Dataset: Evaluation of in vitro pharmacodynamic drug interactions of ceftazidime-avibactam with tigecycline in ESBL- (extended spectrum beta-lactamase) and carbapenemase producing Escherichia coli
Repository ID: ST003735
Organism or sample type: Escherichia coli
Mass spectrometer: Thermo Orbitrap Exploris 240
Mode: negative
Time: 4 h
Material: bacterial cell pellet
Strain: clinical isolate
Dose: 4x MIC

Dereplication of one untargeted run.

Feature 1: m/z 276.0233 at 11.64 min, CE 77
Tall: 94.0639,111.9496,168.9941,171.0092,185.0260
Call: Unknown.

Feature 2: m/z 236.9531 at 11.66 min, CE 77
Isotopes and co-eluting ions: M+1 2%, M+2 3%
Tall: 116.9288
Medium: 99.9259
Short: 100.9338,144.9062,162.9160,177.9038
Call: No annotation.

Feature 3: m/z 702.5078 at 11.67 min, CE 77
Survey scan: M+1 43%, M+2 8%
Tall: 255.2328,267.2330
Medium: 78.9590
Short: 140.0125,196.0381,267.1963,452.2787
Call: Head-group and chain ions give phosphatidylethanolamine: PE 16:0_17:1, C38H74NO8P, [M-H]-.
Peak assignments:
452.2787 C21H43NO7P-
267.2330 C17H31O2-
267.1963 C16H27O3-
255.2328 C16H31O2-
140.0125 C2H7NO4P-
78.9590 O3P-

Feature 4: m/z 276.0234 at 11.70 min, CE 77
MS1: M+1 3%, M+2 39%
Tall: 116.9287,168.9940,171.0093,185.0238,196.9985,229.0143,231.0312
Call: Not annotated.

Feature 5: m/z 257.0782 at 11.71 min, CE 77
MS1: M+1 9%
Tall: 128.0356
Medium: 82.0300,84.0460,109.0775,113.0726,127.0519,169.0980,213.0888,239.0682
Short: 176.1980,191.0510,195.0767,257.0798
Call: The ion is C10H13N2O6-. Estimated probability 1.00.
Peak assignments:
257.0798 C10H13N2O6- (precursor)
239.0682 C10H11N2O5- (loss of H2O)
213.0888 C9H13N2O4- (loss of CO2)
195.0767 C9H11N2O3- (loss of CH2O3)
169.0980 C8H13N2O2- (loss of C2O4)
128.0356 C5H6NO3-
127.0519 C5H7N2O2-
113.0726 C5H9N2O-
109.0775 C6H9N2-
84.0460 C4H6NO-
82.0300 C4H4NO-

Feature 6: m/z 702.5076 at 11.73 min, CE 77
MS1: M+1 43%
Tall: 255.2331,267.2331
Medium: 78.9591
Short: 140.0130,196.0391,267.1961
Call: phosphatidylethanolamine; PE 16:0_17:1; C38H74NO8P; [M-H]-. Double-bond positions are not determined.
Peak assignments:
267.2331 C17H31O2-
255.2331 C16H31O2-
78.9591 O3P-

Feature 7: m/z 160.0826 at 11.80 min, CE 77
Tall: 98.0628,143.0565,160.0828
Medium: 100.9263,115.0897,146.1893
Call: Unknown.

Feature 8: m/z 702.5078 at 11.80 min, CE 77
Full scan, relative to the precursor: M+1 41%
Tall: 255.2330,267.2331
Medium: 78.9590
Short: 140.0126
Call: Level 3: PE 16:0_17:1 | C38H74NO8P | [M-H]-.
Peak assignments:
267.2331 C17H31O2-
255.2330 C16H31O2-
78.9590 O3P-

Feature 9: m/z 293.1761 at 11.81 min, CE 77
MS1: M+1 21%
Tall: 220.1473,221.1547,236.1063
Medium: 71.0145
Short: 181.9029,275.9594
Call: The ion is best explained as C17H25O4-.
Peak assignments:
236.1063 C13H16O4-•
221.1547 C14H21O2- (loss of C3H4O2)
220.1473 C14H20O2-•
71.0145 C3H3O2-

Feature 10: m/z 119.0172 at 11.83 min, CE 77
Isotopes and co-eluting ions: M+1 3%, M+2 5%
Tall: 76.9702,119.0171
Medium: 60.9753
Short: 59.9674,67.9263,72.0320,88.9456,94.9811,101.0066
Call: Best ion formula, uncertain: C4H7O2S-. Estimated probability 0.51.
Peak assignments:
119.0171 C4H7O2S- (precursor)
101.0066 C4H5OS- (loss of H2O)
76.9702 CHO2S- (loss of C3H6)
60.9753 CHOS- (loss of C3H6O)

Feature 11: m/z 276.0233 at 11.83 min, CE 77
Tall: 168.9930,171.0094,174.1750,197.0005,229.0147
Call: Not annotated.

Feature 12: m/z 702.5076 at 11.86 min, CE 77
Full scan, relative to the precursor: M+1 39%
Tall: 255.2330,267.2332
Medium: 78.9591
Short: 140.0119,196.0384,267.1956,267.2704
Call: Level 3: PE 16:0_17:1 | C38H74NO8P | [M-H]-. Chain lengths come from the fragments; sn-positions and double-bond positions are open.
Peak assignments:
267.2332 C17H31O2-
255.2330 C16H31O2-
78.9591 O3P-
